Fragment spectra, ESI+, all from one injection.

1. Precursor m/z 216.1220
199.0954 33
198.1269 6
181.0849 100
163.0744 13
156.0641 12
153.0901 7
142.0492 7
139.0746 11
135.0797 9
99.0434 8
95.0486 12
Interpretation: The ion is C10H18NO4+. RT 211 s.
Fragment ions: 95.0486 C6H7O+; 99.0434 C5H7O2+; 135.0797 C9H11O+; 139.0746 C8H11O2+; 153.0901 C9H13O2+; 156.0641 C7H10NO3+; 163.0744 C10H11O2+; 181.0849 C10H13O3+; 199.0954 C10H15O4+

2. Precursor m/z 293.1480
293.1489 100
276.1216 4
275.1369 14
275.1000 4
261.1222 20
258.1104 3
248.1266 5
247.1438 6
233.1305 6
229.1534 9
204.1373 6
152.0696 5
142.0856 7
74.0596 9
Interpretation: The ion is C15H21N2O4+. RT 213 s.
Fragment ions: 74.0596 C3H8NO+; 142.0856 C7H12NO2+; 152.0696 C8H10NO2+; 204.1373 C13H18NO+; 248.1266 C14H18NO3+; 258.1104 C15H16NO3+; 261.1222 C14H17N2O3+; 275.1369 C15H19N2O3+; 276.1216 C15H18NO4+; 293.1489 precursor

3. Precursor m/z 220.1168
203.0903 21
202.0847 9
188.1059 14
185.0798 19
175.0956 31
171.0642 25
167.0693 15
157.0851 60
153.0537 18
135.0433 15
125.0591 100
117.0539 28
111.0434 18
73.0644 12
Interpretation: The ion is C9H18NO5+. RT 214 s.
Fragment ions: 73.0644 C4H9O+; 111.0434 C6H7O2+; 117.0539 C5H9O3+; 125.0591 C7H9O2+; 135.0433 C8H7O2+; 153.0537 C8H9O3+; 157.0851 C8H13O3+; 167.0693 C9H11O3+; 171.0642 C8H11O4+; 175.0956 C8H15O4+; 185.0798 C9H13O4+; 203.0903 C9H15O5+

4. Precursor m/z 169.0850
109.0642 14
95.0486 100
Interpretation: The ion is C9H13O3+. RT 214 s.
Fragment ions: 95.0486 C6H7O+; 109.0642 C7H9O+

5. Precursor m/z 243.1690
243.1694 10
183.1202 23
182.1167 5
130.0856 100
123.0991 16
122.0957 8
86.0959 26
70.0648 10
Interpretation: C12H23N2O3+; most likely C12H22N2O3 as [M+H]+. No structure assigned. Class: Carboxylic acids and derivatives. RT 215 s.
Possible structures for C12H22N2O3 [M+H]+ (probability): CCC(C)C(N)C(=O)N1CCCC1C(=O)OC (in silico): 0.13; something else: 0.87
Fragment ions: 70.0648 C4H8N+; 86.0959 C5H12N+; 122.0957 C8H12N+; 130.0856 C6H12NO2+; 182.1167 C10H16NO2+; 243.1694 precursor

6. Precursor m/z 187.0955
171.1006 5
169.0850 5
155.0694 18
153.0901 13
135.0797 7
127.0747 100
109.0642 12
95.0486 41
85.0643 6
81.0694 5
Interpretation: The ion is C9H15O4+. RT 215 s.
Fragment ions: 81.0694 C6H9+; 85.0643 C5H9O+; 95.0486 C6H7O+; 109.0642 C7H9O+; 127.0747 C7H11O2+; 155.0694 C8H11O3+; 169.0850 C9H13O3+

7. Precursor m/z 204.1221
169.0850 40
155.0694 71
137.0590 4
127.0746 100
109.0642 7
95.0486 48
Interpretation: The ion is C9H18NO4+. RT 215 s.
Fragment ions: 95.0486 C6H7O+; 109.0642 C7H9O+; 127.0746 C7H11O2+; 137.0590 C8H9O2+; 155.0694 C8H11O3+; 169.0850 C9H13O3+

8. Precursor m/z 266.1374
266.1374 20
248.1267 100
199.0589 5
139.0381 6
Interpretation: The ion is C14H20NO4+. RT 217 s.
Fragment ions: 139.0381 C7H7O3+; 248.1267 C14H18NO3+; 266.1374 precursor

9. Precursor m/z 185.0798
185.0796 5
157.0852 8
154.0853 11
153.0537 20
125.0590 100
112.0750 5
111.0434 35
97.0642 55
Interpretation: The ion is C9H13O4+. RT 217 s.
Fragment ions: 97.0642 C6H9O+; 111.0434 C6H7O2+; 125.0590 C7H9O2+; 153.0537 C8H9O3+; 157.0852 C8H13O3+; 185.0796 precursor

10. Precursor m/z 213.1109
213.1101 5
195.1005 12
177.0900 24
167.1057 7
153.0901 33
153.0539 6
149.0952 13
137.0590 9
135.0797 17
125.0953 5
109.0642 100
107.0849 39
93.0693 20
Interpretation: The ion is C11H17O4+. RT 218 s.
Fragment ions: 93.0693 C7H9+; 107.0849 C8H11+; 109.0642 C7H9O+; 125.0953 C8H13O+; 135.0797 C9H11O+; 137.0590 C8H9O2+; 149.0952 C10H13O+; 153.0539 C8H9O3+; 153.0901 C9H13O2+; 167.1057 C10H15O2+; 177.0900 C11H13O2+; 195.1005 C11H15O3+; 213.1101 precursor

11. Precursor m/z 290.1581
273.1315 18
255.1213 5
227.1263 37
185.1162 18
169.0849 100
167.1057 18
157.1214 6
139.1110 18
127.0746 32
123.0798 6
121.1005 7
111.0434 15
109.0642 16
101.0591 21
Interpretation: C13H24NO6+; most likely C13H20O6 as [M+NH4]+. No structure assigned. RT 219 s.
Possible structures for C13H20O6 [M+NH4]+ (probability): 6,8-dioxotridecanedioic acid, O=C(O)CCCCC(=O)CC(=O)CCCCC(=O)O: 0.05; CCC1CC(=O)OC(C)CC(=O)OC(C)CC(=O)O1: 0.03; CC(C)(CC(=O)CC(=O)CC(C)(C)C(=O)O)C(=O)O (in silico): 0.03; something else: 0.89
Fragment ions: 101.0591 C5H9O2+; 109.0642 C7H9O+; 111.0434 C6H7O2+; 121.1005 C9H13+; 123.0798 C8H11O+; 127.0746 C7H11O2+; 139.1110 C9H15O+; 157.1214 C9H17O2+; 167.1057 C10H15O2+; 169.0849 C9H13O3+; 185.1162 C10H17O3+; 227.1263 C12H19O4+; 255.1213 C13H19O5+; 273.1315 C13H21O6+

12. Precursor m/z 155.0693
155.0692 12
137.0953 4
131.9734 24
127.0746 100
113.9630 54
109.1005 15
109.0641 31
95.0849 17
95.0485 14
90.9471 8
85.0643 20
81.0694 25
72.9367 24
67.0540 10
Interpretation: The ion is C8H11O3+. RT 219 s.
Fragment ions: 67.0540 C5H7+; 81.0694 C6H9+; 85.0643 C5H9O+; 95.0485 C6H7O+; 109.0641 C7H9O+; 127.0746 C7H11O2+; 155.0692 precursor

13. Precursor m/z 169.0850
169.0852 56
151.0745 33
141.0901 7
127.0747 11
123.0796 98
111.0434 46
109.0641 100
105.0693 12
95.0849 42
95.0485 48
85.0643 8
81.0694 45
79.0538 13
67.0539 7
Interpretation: The ion is C9H13O3+. RT 220 s.
Fragment ions: 67.0539 C5H7+; 79.0538 C6H7+; 81.0694 C6H9+; 85.0643 C5H9O+; 95.0485 C6H7O+; 95.0849 C7H11+; 105.0693 C8H9+; 109.0641 C7H9O+; 111.0434 C6H7O2+; 123.0796 C8H11O+; 127.0747 C7H11O2+; 141.0901 C8H13O2+; 151.0745 C9H11O2+; 169.0852 precursor

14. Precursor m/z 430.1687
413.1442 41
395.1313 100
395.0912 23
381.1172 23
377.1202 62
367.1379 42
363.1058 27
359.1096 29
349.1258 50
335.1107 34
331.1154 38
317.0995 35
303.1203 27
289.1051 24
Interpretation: The ion is C19H28NO10+. RT 221 s.
Fragment ions: 289.1051 C16H17O5+; 303.1203 C17H19O5+; 317.0995 C17H17O6+; 331.1154 C18H19O6+; 335.1107 C17H19O7+; 349.1258 C18H21O7+; 359.1096 C19H19O7+; 363.1058 C18H19O8+; 377.1202 C19H21O8+; 395.1313 C19H23O9+

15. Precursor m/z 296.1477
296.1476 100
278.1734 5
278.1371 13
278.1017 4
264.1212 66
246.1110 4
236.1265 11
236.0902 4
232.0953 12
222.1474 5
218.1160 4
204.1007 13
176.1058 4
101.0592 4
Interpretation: C15H22NO5+; most likely C15H21NO5 as [M+H]+. No structure assigned. RT 222 s.
Fragment ions: 101.0592 C5H9O2+; 176.1058 C11H14NO+; 204.1007 C12H14NO2+; 218.1160 C13H16NO2+; 222.1474 C13H20NO2+; 232.0953 C13H14NO3+; 236.0902 C12H14NO4+; 236.1265 C13H18NO3+; 246.1110 C14H16NO3+; 264.1212 C14H18NO4+; 278.1371 C15H20NO4+; 296.1476 precursor

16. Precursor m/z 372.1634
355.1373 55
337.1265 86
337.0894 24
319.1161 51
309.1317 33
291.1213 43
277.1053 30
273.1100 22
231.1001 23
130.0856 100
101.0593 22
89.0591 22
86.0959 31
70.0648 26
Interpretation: The ion is C17H26NO8+. RT 223 s.
Fragment ions: 89.0591 C4H9O2+; 101.0593 C5H9O2+; 231.1001 C14H15O3+; 273.1100 C16H17O4+; 277.1053 C15H17O5+; 291.1213 C16H19O5+; 309.1317 C16H21O6+; 319.1161 C17H19O6+; 337.1265 C17H21O7+; 355.1373 C17H23O8+

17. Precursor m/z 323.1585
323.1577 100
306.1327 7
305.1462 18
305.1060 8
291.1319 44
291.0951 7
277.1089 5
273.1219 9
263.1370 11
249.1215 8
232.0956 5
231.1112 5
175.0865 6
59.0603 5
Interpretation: The ion is C16H23N2O5+. RT 224 s.
Fragment ions: 59.0603 C2H7N2+; 175.0865 C10H11N2O+; 231.1112 C13H15N2O2+; 232.0956 C13H14NO3+; 249.1215 C13H17N2O3+; 263.1370 C14H19N2O3+; 273.1219 C15H17N2O3+; 291.1319 C15H19N2O4+; 306.1327 C16H20NO5+; 323.1577 precursor

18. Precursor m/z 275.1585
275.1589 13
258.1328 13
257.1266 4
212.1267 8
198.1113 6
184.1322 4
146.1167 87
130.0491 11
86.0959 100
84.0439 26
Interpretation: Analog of gamma-Glutamylleucine (CC(C)CC(NC(=O)CCC(N)C(=O)O)C(=O)O); mass difference +14.0157, +CH2. Ion C12H23N2O5+, neutral C12H22N2O5. Likely change: one more CH2 (methylated form or homolog). RT 224 s.
Fragment ions: 84.0439 C4H6NO+; 86.0959 C5H12N+; 130.0491 C5H8NO3+; 146.1167 C7H16NO2+; 184.1322 C10H18NO2+; 198.1113 C10H16NO3+; 212.1267 C11H18NO3+; 258.1328 C12H20NO5+; 275.1589 precursor

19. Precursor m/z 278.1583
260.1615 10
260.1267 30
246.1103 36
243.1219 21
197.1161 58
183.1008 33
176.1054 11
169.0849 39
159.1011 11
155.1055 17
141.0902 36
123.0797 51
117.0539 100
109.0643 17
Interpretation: C12H24NO6+; most likely C12H20O6 as [M+NH4]+. No structure assigned. RT 226 s.
Fragment ions: 109.0643 C7H9O+; 117.0539 C5H9O3+; 123.0797 C8H11O+; 141.0902 C8H13O2+; 155.1055 C9H15O2+; 159.1011 C8H15O3+; 169.0849 C9H13O3+; 176.1054 C11H14NO+; 183.1008 C10H15O3+; 197.1161 C11H17O3+; 243.1219 C12H19O5+

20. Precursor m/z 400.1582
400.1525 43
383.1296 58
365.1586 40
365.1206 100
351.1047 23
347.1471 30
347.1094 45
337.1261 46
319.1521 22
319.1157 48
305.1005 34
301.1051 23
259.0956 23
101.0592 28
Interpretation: C18H26NO9+; most likely C18H22O9 as [M+NH4]+. No structure assigned. RT 226 s.
Fragment ions: 101.0592 C5H9O2+; 259.0956 C15H15O4+; 301.1051 C17H17O5+; 305.1005 C16H17O6+; 319.1157 C17H19O6+; 337.1261 C17H21O7+; 351.1047 C17H19O8+; 365.1206 C18H21O8+

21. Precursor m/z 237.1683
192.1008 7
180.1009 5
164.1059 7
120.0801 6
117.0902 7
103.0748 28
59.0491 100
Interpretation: C11H25O5+; most likely C11H24O5 as [M+H]+. No structure assigned. Class: Organooxygen compounds. RT 226 s.
Fragment ions: 59.0491 C3H7O+; 103.0748 C5H11O2+; 117.0902 C6H13O2+

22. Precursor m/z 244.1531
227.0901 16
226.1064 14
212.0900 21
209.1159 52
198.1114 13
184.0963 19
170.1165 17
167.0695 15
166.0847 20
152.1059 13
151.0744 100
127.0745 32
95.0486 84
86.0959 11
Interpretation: C12H22NO4+; most likely C12H18O4 as [M+NH4]+. No structure assigned. RT 227 s.
Fragment ions: 95.0486 C6H7O+; 127.0745 C7H11O2+; 151.0744 C9H11O2+; 152.1059 C9H14NO+; 166.0847 C9H12NO2+; 167.0695 C9H11O3+; 170.1165 C9H16NO2+; 184.0963 C9H14NO3+; 198.1114 C10H16NO3+; 209.1159 C12H17O3+

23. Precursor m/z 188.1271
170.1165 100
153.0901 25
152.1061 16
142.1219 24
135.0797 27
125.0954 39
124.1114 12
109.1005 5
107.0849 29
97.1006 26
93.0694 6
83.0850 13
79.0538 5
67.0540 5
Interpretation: C9H18NO3+; most likely C9H17NO3 as [M+H]+. No structure assigned. Class: Fatty Acyls. RT 228 s.
Possible structures for C9H17NO3 [M+H]+ (probability): 9-amino-9-oxononanoic acid, NC(=O)CCCCCCCC(=O)O: 0.33; 8-amino-7-oxononanoic acid, CC(N)C(=O)CCCCCC(=O)O: 0.07; 8-amino-2-methyl-8-oxooctanoic acid, CC(CCCCCC(N)=O)C(=O)O: 0.05; something else: 0.55
Fragment ions: 67.0540 C5H7+; 79.0538 C6H7+; 83.0850 C6H11+; 93.0694 C7H9+; 97.1006 C7H13+; 107.0849 C8H11+; 109.1005 C8H13+; 124.1114 C8H14N+; 125.0954 C8H13O+; 135.0797 C9H11O+; 142.1219 C8H16NO+; 152.1061 C9H14NO+; 153.0901 C9H13O2+; 170.1165 C9H16NO2+

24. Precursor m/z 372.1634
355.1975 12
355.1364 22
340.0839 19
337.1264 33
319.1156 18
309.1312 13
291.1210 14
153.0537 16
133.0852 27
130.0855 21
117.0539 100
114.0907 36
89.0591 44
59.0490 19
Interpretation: Ion formula probably C17H26NO8+. RT 229 s.
Fragment ions: 59.0490 C3H7O+; 89.0591 C4H9O2+; 117.0539 C5H9O3+; 133.0852 C6H13O3+; 153.0537 C8H9O3+; 291.1210 C16H19O5+; 309.1312 C16H21O6+; 319.1156 C17H19O6+; 337.1264 C17H21O7+; 355.1364 C17H23O8+

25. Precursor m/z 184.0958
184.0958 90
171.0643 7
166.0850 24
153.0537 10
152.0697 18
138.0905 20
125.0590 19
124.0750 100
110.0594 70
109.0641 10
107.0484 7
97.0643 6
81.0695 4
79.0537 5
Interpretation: The ion is C9H14NO3+. RT 230 s.
Fragment ions: 79.0537 C6H7+; 81.0695 C6H9+; 97.0643 C6H9O+; 107.0484 C7H7O+; 109.0641 C7H9O+; 110.0594 C6H8NO+; 124.0750 C7H10NO+; 125.0590 C7H9O2+; 138.0905 C8H12NO+; 152.0697 C8H10NO2+; 153.0537 C8H9O3+; 166.0850 C9H12NO2+; 184.0958 precursor

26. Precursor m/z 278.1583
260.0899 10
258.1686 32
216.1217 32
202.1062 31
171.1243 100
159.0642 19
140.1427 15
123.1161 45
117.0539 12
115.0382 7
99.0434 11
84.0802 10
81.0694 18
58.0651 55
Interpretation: The ion is C12H24NO6+. RT 231 s.
Fragment ions: 81.0694 C6H9+; 99.0434 C5H7O2+; 115.0382 C5H7O3+; 117.0539 C5H9O3+; 123.1161 C9H15+; 159.0642 C7H11O4+; 202.1062 C9H16NO4+; 216.1217 C10H18NO4+

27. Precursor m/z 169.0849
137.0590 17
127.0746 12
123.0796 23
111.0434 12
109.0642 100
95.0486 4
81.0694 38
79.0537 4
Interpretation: The ion is C9H13O3+. RT 233 s.
Fragment ions: 79.0537 C6H7+; 81.0694 C6H9+; 95.0486 C6H7O+; 109.0642 C7H9O+; 111.0434 C6H7O2+; 123.0796 C8H11O+; 127.0746 C7H11O2+; 137.0590 C8H9O2+

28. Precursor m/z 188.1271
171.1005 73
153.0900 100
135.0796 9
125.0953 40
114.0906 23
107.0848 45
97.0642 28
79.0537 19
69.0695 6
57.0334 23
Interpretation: The ion is C9H18NO3+. RT 234 s.
Fragment ions: 57.0334 C3H5O+; 69.0695 C5H9+; 79.0537 C6H7+; 97.0642 C6H9O+; 107.0848 C8H11+; 125.0953 C8H13O+; 135.0796 C9H11O+; 153.0900 C9H13O2+; 171.1005 C9H15O3+

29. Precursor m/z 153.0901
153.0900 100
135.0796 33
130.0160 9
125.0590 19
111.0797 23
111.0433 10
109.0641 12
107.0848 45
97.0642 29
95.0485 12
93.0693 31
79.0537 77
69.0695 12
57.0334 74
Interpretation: The ion is C9H13O2+. RT 234 s.
Fragment ions: 57.0334 C3H5O+; 69.0695 C5H9+; 79.0537 C6H7+; 93.0693 C7H9+; 95.0485 C6H7O+; 97.0642 C6H9O+; 107.0848 C8H11+; 109.0641 C7H9O+; 111.0433 C6H7O2+; 111.0797 C7H11O+; 125.0590 C7H9O2+; 135.0796 C9H11O+; 153.0900 precursor

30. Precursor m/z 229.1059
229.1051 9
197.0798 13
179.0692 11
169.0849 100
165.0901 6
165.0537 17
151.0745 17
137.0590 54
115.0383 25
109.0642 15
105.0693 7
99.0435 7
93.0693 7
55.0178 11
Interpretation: C11H17O5+; most likely C11H16O5 as [M+H]+. No structure assigned. RT 234 s.
Fragment ions: 55.0178 C3H3O+; 93.0693 C7H9+; 99.0435 C5H7O2+; 105.0693 C8H9+; 109.0642 C7H9O+; 115.0383 C5H7O3+; 137.0590 C8H9O2+; 151.0745 C9H11O2+; 165.0537 C9H9O3+; 165.0901 C10H13O2+; 169.0849 C9H13O3+; 179.0692 C10H11O3+; 197.0798 C10H13O4+; 229.1051 precursor

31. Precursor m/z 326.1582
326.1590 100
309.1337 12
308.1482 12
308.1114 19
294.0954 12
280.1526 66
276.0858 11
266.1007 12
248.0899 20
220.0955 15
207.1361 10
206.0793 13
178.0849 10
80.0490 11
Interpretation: C16H24NO6+; most likely C16H23NO6 as [M+H]+. No structure assigned. Class: Carboxylic acids and derivatives. RT 236 s.
Fragment ions: 80.0490 C5H6N+; 178.0849 C10H12NO2+; 206.0793 C11H12NO3+; 207.1361 C13H19O2+; 220.0955 C12H14NO3+; 248.0899 C13H14NO4+; 266.1007 C13H16NO5+; 280.1526 C15H22NO4+; 308.1482 C16H22NO5+; 326.1590 precursor

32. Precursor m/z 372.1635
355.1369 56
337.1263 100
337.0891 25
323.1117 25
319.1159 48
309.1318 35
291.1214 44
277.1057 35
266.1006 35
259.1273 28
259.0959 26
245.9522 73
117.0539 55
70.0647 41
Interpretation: The ion is C17H26NO8+. RT 236 s.
Fragment ions: 117.0539 C5H9O3+; 259.0959 C15H15O4+; 266.1006 C13H16NO5+; 277.1057 C15H17O5+; 291.1214 C16H19O5+; 309.1318 C16H21O6+; 319.1159 C17H19O6+; 323.1117 C16H19O7+; 337.1263 C17H21O7+; 355.1369 C17H23O8+

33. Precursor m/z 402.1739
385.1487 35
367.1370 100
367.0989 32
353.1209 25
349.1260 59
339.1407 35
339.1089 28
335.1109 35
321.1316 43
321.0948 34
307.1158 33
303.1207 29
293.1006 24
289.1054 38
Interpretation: C18H28NO9+; most likely C18H24O9 as [M+NH4]+. No structure assigned. RT 237 s.
Fragment ions: 289.1054 C16H17O5+; 293.1006 C15H17O6+; 303.1207 C17H19O5+; 307.1158 C16H19O6+; 321.0948 C16H17O7+; 321.1316 C17H21O6+; 335.1109 C17H19O7+; 349.1260 C18H21O7+; 353.1209 C17H21O8+; 367.1370 C18H23O8+

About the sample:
Listed for the study as a whole: environmental samples, Synechococcus
Mass spectrometer: Q Exactive Plus
Preparation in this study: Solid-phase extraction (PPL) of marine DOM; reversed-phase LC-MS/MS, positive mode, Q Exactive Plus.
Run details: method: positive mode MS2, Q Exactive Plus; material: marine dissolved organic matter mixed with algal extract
Title: DOM Inter-Laboratory-LCMS-2021-Lab030
Repository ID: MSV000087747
